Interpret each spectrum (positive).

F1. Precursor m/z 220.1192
60.0452:4[C2H6NO+] 67.0550:3 79.0550:1 81.0344:2 86.0606:7[C4H8NO+] 90.0556:4 106.0657:9[C7H8N+] 107.0499:3 113.0347:4 114.0385:2 116.0346:2 121.0653:2 124.0759:3 133.0649:1 134.0603:7[C8H8NO+] 136.0621:100[C5H6N5+] 137.0665:5 148.0621:4 148.0755:2 158.0605:1 161.0600:1 162.0547:2 168.0771:3 175.0870:33 176.0711:5 184.0971:4 185.0822:6[C10H9N4+] 192.0656:2 202.1107:10 202.1437:3 203.0820:13 204.0270:2 204.0658:8 205.1590:3 220.1191:38[C10H14N5O+ precursor]
ID: [M+H]+ of C10H13N5O: Zeatin, CC(=CCNc1nc[nH]c2ncnc1-2)CO, or an isomer much like it. Likely class: Imidazopyrimidines. (p = 0.95). Retention time: 2.0 min.

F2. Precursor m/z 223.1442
58.0660:7[C3H8N+] 60.0817:3[C3H10N+] 69.0342:3[C4H5O+] 74.0608:5[C3H8NO+] 79.0550:9[C6H7+] 81.0342:8[C5H5O+] 85.0291:3[C4H5O2+] 86.0607:20[C4H8NO+] 87.0447:5[C4H7O2+] 91.0549:6[C7H7+] 93.0705:28[C7H9+] 95.0497:3[C6H7O+] 107.0497:21[C7H7O+] 110.0603:3[C6H8NO+] 119.0498:6[C8H7O+] 121.0652:30[C8H9O+] 136.0758:5[C8H10NO+] 137.0602:6[C8H9O2+] 137.1076:16[C8H13N2+] 149.0236:4 150.0921:4[C9H12NO+] 159.0806:4[C11H11O+] 164.0704:5[C9H10NO2+] 165.0549:23 165.1024:3[C9H13N2O+] 175.0389:3 178.0864:8[C10H12NO2+] 180.1021:3[C10H14NO2+] 188.0714:6 188.0912:5 205.0992:3 206.0813:12 206.1017:7 206.1181:26[C12H16NO2+] 207.1220:3 223.1445:100[C12H19N2O2+ precursor]
ID: Ion formula C12H19N2O2+; adduct and structure open. (p = 0.94). Retention time: 2.0 min.

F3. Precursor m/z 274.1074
56.0504:1 70.0659:2 74.0607:2 84.0451:1 84.0814:3 86.0969:2 93.0339:5[C6H5O+] 93.0703:1 96.0811:1 98.0603:1 105.0703:1 107.0497:100[C7H7O+] 108.0527:10 112.0396:1 112.0760:1 116.0707:1 130.0866:1 133.0655:9[C9H9O+] 134.0599:1 150.0553:64[C8H8NO2+] 151.0589:6 154.0974:4 157.1338:1 162.0548:4 168.0659:29[C8H10NO3+] 169.0320:6 169.0694:1 188.0708:1 215.0381:1 256.0972:37[C15H14NO3+] 256.1231:2 257.1005:11 259.0846:10 260.0887:1 274.1092:39[C15H16NO4+ precursor]
ID: C15H16NO4+; most likely C15H15NO4 as [M+H]+. No structure assigned. (p = 0.97). Retention time: 2.0 min.

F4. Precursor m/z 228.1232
55.0552:16[C4H7+] 69.0339:9[C4H5O+] 70.0659:20[C4H8N+] 81.0341:23[C5H5O+] 83.0864:16[C6H11+] 85.0288:8[C4H5O2+] 87.0447:10[C4H7O2+] 97.0290:10[C5H5O2+] 100.0762:13[C5H10NO+] 101.0602:11[C5H9O2+] 109.0291:13[C6H5O2+] 110.0606:41[C6H8NO+] 111.0441:8[C6H7O2+] 121.0654:11[C8H9O+] 122.0606:11[C7H8NO+] 124.0764:10[C7H10NO+] 127.0395:30[C6H7O3+] 129.0547:10[C6H9O3+] 136.0759:20[C8H10NO+] 138.0910:10[C8H12NO+] 140.0707:20[C7H10NO2+] 141.1022:9 142.0863:10[C7H12NO2+] 147.0655:12[C6H11O4+] 151.0866:14 152.0707:22[C8H10NO2+] 154.0863:14[C8H12NO2+] 164.0707:11[C9H10NO2+] 164.1067:10[C10H14NO+] 169.0973:9 182.1177:8[C10H16NO2+] 192.1024:13[C11H14NO2+] 210.0776:14 210.1130:36[C11H16NO3+] 211.1061:17 228.1232:100[C11H18NO4+ precursor]
ID: Ion formula C11H18NO4+; adduct and structure open. (p = 0.97). Retention time: 2.0 min.

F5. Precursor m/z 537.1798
74.0606:1 107.0496:17[C7H7O+] 126.0553:2 168.0658:1 185.0427:1 275.1103:16[C10H20NaO7+] 276.1146:1 285.0598:1[C10H14NaO8+] 347.0964:3[C12H20NaO10+] 405.1006:1 437.1635:7[C16H30NaO12+] 438.1686:1 447.1117:12[C16H24NaO13+] 448.1129:1 537.1798:100[C20H34NaO15+ precursor]
ID: C20H34NaO15+; most likely C20H34O15 as [M+Na]+. No structure assigned. Another ion of the same compound would help confirm this. (p = 0.92). Retention time: 2.0 min.

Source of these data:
Organism: Cyrtopodium glutiniferum
MS platform: Q Exactive Plus
Preparation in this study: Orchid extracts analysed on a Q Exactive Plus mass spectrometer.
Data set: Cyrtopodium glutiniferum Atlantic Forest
